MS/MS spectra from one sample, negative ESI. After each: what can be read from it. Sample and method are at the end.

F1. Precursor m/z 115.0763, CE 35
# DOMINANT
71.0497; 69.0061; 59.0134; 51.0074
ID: The ion is C6H11O2-. tR 6.9 min.
Annotated peaks: 71.0497 = C4H7O-; 59.0134 = C2H3O2-

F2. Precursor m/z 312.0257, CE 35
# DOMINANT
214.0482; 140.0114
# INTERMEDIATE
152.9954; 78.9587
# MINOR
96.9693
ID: The ion is best explained as C5H16NO10P2-. tR 6.4 min.
Annotated peaks: 214.0482 = C5H13NO6P-; 152.9954 = C3H6O5P-; 140.0114 = C2H7NO4P-; 78.9587 = O3P-

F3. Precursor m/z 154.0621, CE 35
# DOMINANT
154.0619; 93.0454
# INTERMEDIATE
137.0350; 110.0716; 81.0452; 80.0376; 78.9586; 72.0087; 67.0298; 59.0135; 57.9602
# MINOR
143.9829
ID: Level 3: C6H9N3O2 | [M-H]- | histidine or isomer | NC(Cc1cnc[nH]1)C(=O)O. (Carboxylic acids and derivatives). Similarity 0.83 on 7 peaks. tR 6.6 min.
Annotated peaks: 154.0619 = precursor; 137.0350 = C6H5N2O2-; 110.0716 = C5H8N3-; 93.0454 = C5H5N2-; 81.0452 = C4H5N2-; 80.0376 = C4H4N2-•; 72.0087 = C2H2NO2-; 67.0298 = C3H3N2-

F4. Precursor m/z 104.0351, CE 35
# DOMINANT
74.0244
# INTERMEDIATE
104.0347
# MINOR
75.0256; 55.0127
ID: Likely formula C3H7NO3 ([M-H]-, ion C3H6NO3-). tR 6.4 min.
Possible structures for C3H7NO3 [M-H]- (probability): SERINE, NC(CO)C(=O)O (0.26); none of these (0.74)
Annotated peaks: 104.0347 = precursor; 74.0244 = C2H4NO2-

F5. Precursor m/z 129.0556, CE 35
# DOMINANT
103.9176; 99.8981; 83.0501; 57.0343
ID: The ion is C6H9O3-. tR 6.7 min.
Annotated peaks: 83.0501 = C5H7O-; 57.0343 = C3H5O-

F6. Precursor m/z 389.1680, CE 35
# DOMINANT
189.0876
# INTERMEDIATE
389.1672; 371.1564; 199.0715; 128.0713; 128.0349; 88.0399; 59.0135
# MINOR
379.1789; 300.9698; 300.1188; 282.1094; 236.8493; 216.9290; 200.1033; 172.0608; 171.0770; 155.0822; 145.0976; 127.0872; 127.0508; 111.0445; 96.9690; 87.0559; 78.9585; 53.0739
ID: Likely formula C15H26N4O8 ([M-H]-, ion C15H25N4O8-). tR 6.5 min.
Possible structures for C15H26N4O8 [M-H]- (probability): alanyl-gamma-glutamyl-meso-diaminopimelic acid, CC(N)C(=O)NC(CCC(=O)NC(CCCC(N)C(=O)O)C(=O)O)C(=O)O (0.45); CC(N)C(=O)NC(CCC(=O)O)C(=O)NC(CCCC(N)C(=O)O)C(=O)O (0.17); none of these (0.38)
Annotated peaks: 389.1672 = precursor; 371.1564 = C15H23N4O7-; 282.1094 = C12H16N3O5-; 199.0715 = C8H11N2O4-; 189.0876 = C7H13N2O4-; 171.0770 = C7H11N2O3-; 155.0822 = C7H11N2O2-; 145.0976 = C6H13N2O2-; 128.0713 = C6H10NO2-; 128.0349 = C5H6NO3-; 127.0872 = C6H11N2O-; 111.0445 = C6H7O2-; 88.0399 = C3H6NO2-; 87.0559 = C3H7N2O-; 59.0135 = C2H3O2-

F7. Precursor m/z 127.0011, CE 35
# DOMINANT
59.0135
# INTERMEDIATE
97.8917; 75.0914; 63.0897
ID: The ion is C3H4NaO4-. This ion alone may not settle the call. tR 8.9 min.
Annotated peaks: 59.0135 = C2H3O2-

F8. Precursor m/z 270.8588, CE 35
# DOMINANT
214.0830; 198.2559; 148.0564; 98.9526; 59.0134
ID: Unknown. tR 9.8 min.

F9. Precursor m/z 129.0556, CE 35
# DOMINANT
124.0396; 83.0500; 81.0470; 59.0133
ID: The ion is C6H9O3-. tR 9.8 min.
Annotated peaks: 83.0500 = C5H7O-; 59.0133 = C2H3O2-

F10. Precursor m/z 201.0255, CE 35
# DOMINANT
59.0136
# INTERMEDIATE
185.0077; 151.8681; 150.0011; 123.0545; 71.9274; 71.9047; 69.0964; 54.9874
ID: Unassigned. tR 10.3 min.

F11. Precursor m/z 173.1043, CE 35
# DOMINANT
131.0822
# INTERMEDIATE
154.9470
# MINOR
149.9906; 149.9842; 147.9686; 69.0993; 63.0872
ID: Likely formula C6H14N4O2 ([M-H]-, ion C6H13N4O2-). tR 8.6 min.
Possible structures for C6H14N4O2 [M-H]- (probability): Arginine, NC(N)=NCCCC(N)C(=O)O (0.13); none of these (0.87)
Annotated peaks: 131.0822 = C5H11N2O2-

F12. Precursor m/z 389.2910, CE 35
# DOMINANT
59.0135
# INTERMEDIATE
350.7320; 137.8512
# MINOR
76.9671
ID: The ion is C21H41O6-. tR 10.9 min.
Annotated peaks: 59.0135 = C2H3O2-

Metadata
Organism: Vibrio cholerae
Instrument: Thermo Fusion Orbitrap
Sample: method: hilic neg; strain: N16961 background; material: bacterial cells
Dataset: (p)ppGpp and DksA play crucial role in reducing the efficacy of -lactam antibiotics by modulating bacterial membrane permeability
